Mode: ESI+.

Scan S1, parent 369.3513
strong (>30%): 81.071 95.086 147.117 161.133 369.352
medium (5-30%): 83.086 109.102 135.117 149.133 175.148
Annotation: Composition C27H45+; not identified further. Likely class: Steroids and steroid derivatives. Observed at 10.8 min.
Annotated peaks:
81.071 C6H9+
83.086 C6H11+
95.086 C7H11+
109.102 C8H13+
135.117 C10H15+
147.117 C11H15+
149.133 C11H17+
161.133 C12H17+
175.148 C13H19+
369.352 C27H45+ (precursor)

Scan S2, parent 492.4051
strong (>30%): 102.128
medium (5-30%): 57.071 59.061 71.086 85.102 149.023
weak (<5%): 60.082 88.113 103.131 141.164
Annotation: Composition C30H54NO4+; not identified further. Likely class: Benzene and substituted derivatives. Observed at 10.8 min.
Annotated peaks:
57.071 C4H9+
71.086 C5H11+
85.102 C6H13+
149.023 C8H5O3+

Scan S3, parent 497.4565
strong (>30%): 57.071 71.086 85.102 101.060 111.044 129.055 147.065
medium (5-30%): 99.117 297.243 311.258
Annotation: Composition C31H61O4+; not identified further. Likely class: Fatty Acyls. Observed at 10.9 min.
Annotated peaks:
57.071 C4H9+
71.086 C5H11+
85.102 C6H13+
99.117 C7H15+
101.060 C5H9O2+
111.044 C6H7O2+
129.055 C6H9O3+
147.065 C6H11O4+
297.243 C18H33O3+
311.258 C19H35O3+

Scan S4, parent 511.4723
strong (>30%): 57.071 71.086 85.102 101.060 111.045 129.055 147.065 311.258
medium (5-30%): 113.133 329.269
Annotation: Composition C32H63O4+; not identified further. Observed at 10.9 min.
Annotated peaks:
57.071 C4H9+
71.086 C5H11+
85.102 C6H13+
101.060 C5H9O2+
111.045 C6H7O2+
113.133 C8H17+
129.055 C6H9O3+
147.065 C6H11O4+
311.258 C19H35O3+
329.269 C19H37O4+

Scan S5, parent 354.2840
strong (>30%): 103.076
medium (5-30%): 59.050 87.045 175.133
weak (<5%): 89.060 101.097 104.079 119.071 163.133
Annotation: C17H40NO6+; most likely C17H36O6 as [M+NH4]+. No structure assigned. Observed at 10.9 min.
Possible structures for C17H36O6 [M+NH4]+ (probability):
CCCCOCCOCCOCOCCOCCOCCCC 42%
none of these 58%
Annotated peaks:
59.050 C3H7O+
87.045 C4H7O2+
103.076 C5H11O2+
175.133 C9H19O3+

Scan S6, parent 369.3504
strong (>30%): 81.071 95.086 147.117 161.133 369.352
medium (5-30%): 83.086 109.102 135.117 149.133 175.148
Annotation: Composition C27H45+; not identified further. Likely class: Steroids and steroid derivatives. Observed at 11.0 min.
Annotated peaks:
81.071 C6H9+
83.086 C6H11+
95.086 C7H11+
109.102 C8H13+
135.117 C10H15+
147.117 C11H15+
149.133 C11H17+
161.133 C12H17+
175.148 C13H19+
369.352 C27H45+ (precursor)

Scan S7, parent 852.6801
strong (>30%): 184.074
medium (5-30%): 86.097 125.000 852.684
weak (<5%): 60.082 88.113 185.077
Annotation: [M+H]+ of PC O-42:4, C50H94NO7P (rule-based lipid annotation). Only the total of carbons and double bonds is known. Observed at 11.0 min.
Annotated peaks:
86.097 C5H12N+
125.000 C2H6O4P+
852.684 C50H95NO7P+ (precursor)

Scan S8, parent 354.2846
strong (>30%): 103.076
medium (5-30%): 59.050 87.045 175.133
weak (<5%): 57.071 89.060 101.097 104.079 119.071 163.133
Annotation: C17H40NO6+; most likely C17H36O6 as [M+NH4]+. No structure assigned. Observed at 11.1 min.
Possible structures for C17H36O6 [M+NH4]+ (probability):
CCCCOCCOCCOCOCCOCCOCCCC 42%
none of these 58%
Annotated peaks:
59.050 C3H7O+
87.045 C4H7O2+
103.076 C5H11O2+
175.133 C9H19O3+

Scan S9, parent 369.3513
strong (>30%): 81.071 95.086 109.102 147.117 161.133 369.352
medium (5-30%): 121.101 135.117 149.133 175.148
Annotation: Composition C27H45+; not identified further. Observed at 11.1 min.
Annotated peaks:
81.071 C6H9+
95.086 C7H11+
109.102 C8H13+
121.101 C9H13+
135.117 C10H15+
147.117 C11H15+
149.133 C11H17+
161.133 C12H17+
175.148 C13H19+
369.352 C27H45+ (precursor)

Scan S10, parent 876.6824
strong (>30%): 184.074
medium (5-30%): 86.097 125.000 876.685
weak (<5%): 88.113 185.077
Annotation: [M+H]+ of PC O-44:6, C52H94NO7P (rule-based lipid annotation). Sum composition; the individual chains are not resolved. Observed at 11.1 min.
Annotated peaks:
86.097 C5H12N+
125.000 C2H6O4P+
876.685 C52H95NO7P+ (precursor)

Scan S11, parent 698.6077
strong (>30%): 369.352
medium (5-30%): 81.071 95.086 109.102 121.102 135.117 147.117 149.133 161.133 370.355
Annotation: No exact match. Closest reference: CE 18:2 ([M+NH4]+ 666.6184), shifted by +31.9898 (+O2). Formula C45H76O4, [M+NH4]+. Most simply two more oxygens, position undetermined. Treat the relationship as a lead only. Observed at 11.1 min.
Annotated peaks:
81.071 C6H9+
95.086 C7H11+
109.102 C8H13+
121.102 C9H13+
135.117 C10H15+
147.117 C11H15+
149.133 C11H17+
161.133 C12H17+
369.352 C27H45+

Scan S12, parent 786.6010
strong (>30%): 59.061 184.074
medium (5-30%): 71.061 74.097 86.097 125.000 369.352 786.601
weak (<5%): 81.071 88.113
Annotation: phosphatidylcholine; PC 36:2; C44H84NO8P; [M+H]+. Only the total of carbons and double bonds is known. Observed at 11.1 min.
Annotated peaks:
74.097 C4H12N+
81.071 C6H9+
86.097 C5H12N+
125.000 C2H6O4P+
369.352 C27H45+
786.601 C44H85NO8P+ (precursor)

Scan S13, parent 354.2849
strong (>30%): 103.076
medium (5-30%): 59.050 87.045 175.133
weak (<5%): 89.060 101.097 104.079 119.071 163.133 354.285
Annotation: C17H40NO6+; most likely C17H36O6 as [M+NH4]+. No structure assigned. Likely class: Organooxygen compounds. Observed at 11.2 min.
Possible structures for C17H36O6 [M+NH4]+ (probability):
CCCCOCCOCCOCOCCOCCOCCCC 42%
none of these 58%
Annotated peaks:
59.050 C3H7O+
87.045 C4H7O2+
103.076 C5H11O2+
175.133 C9H19O3+
354.285 C17H40NO6+ (precursor)

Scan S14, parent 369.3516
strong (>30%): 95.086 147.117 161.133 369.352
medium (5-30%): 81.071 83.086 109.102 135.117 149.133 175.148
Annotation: Composition C27H45+; not identified further. Likely class: Steroids and steroid derivatives. May be an in-source fragment. Observed at 11.2 min.
Annotated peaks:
81.071 C6H9+
83.086 C6H11+
95.086 C7H11+
109.102 C8H13+
135.117 C10H15+
147.117 C11H15+
149.133 C11H17+
161.133 C12H17+
175.148 C13H19+
369.352 C27H45+ (precursor)

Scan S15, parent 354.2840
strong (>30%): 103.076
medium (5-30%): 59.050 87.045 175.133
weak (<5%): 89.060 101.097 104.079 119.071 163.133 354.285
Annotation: C17H40NO6+; most likely C17H36O6 as [M+NH4]+. No structure assigned. Likely class: Organooxygen compounds. Observed at 11.3 min.
Possible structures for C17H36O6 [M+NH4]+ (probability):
CCCCOCCOCCOCOCCOCCOCCCC 42%
none of these 58%
Annotated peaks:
59.050 C3H7O+
87.045 C4H7O2+
103.076 C5H11O2+
175.133 C9H19O3+
354.285 C17H40NO6+ (precursor)

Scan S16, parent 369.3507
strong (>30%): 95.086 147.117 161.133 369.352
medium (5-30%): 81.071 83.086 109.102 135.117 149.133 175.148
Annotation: Composition C27H45+; not identified further. Likely class: Steroids and steroid derivatives. May be an in-source fragment. Observed at 11.4 min.
Annotated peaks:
81.071 C6H9+
83.086 C6H11+
95.086 C7H11+
109.102 C8H13+
135.117 C10H15+
147.117 C11H15+
149.133 C11H17+
161.133 C12H17+
175.148 C13H19+
369.352 C27H45+ (precursor)

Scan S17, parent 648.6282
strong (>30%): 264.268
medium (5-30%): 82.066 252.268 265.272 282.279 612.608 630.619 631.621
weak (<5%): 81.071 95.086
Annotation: Cer 18:1;O2/24:1, C42H81NO3, [M+H]+; ceramide by its class-specific fragments. Double-bond positions are not determined. Observed at 11.4 min.
Annotated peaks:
82.066 C5H8N+
252.268 C17H34N+
264.268 C18H34N+
282.279 C18H36NO+
612.608 C42H78NO+ (2 H2O lost)
630.619 C42H80NO2+ (H2O lost)

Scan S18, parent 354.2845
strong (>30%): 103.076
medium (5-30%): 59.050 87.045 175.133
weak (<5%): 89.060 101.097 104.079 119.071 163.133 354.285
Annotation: C17H40NO6+; most likely C17H36O6 as [M+NH4]+. No structure assigned. Observed at 11.5 min.
Possible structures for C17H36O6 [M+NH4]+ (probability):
CCCCOCCOCCOCOCCOCCOCCCC 42%
none of these 58%
Annotated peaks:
59.050 C3H7O+
87.045 C4H7O2+
103.076 C5H11O2+
175.133 C9H19O3+
354.285 C17H40NO6+ (precursor)

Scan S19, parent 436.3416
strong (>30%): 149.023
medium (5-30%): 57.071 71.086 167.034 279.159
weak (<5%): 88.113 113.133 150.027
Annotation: C26H46NO4+; most likely C26H42O4 as [M+NH4]+. No structure assigned. Observed at 11.5 min.
Annotated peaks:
57.071 C4H9+
71.086 C5H11+
149.023 C8H5O3+
167.034 C8H7O4+
279.159 C16H23O4+

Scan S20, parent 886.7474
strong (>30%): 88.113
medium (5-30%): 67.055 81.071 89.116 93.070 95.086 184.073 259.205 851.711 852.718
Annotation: Composition C55H100NO7+; not identified further. Observed at 11.5 min.
Annotated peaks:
67.055 C5H7+
81.071 C6H9+
93.070 C7H9+
95.086 C7H11+
259.205 C18H27O+
851.711 C55H95O6+ (H2O + NH3 lost)

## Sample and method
Organism: Homo sapiens
This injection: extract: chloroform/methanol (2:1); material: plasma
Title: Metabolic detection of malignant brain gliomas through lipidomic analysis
Keywords: Malignant brain gliomas, Lipidomics
MassIVE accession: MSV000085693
